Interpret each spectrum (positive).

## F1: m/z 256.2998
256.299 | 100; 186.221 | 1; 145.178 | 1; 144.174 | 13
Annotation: The ion is C17H38N+. Observed at 9.9 min.
Assigned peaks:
  256.299 C17H38N+ precursor
  186.221 C12H28N+ (loss of C5H10)
  144.174 C9H22N+

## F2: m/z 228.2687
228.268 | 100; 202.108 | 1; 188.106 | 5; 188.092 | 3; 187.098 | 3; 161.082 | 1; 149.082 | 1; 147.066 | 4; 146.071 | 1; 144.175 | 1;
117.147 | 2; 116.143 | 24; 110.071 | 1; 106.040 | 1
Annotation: The ion is C15H34N+. Observed at 9.9 min.
Assigned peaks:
  228.268 C15H34N+ precursor
  116.143 C7H18N+

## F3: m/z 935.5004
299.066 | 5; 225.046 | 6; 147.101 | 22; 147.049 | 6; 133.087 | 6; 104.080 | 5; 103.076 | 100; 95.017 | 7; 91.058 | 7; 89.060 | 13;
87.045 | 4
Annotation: No confident match or formula. Observed at 9.9 min.

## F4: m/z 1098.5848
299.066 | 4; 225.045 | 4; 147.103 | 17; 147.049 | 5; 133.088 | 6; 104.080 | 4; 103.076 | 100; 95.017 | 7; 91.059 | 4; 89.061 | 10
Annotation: No annotation. Observed at 9.9 min.

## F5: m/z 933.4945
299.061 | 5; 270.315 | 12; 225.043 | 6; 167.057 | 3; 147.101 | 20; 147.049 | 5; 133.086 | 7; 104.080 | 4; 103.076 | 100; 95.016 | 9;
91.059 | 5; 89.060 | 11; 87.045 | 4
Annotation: Not annotated. Observed at 9.9 min.

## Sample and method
MS platform: Q Exactive
Preparation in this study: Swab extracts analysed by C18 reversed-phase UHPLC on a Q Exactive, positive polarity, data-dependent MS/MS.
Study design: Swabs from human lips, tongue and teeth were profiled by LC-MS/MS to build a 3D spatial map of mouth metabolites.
Run type: standard
Method: C18 RP-UHPLC, Q Exactive, positive mode
Dataset: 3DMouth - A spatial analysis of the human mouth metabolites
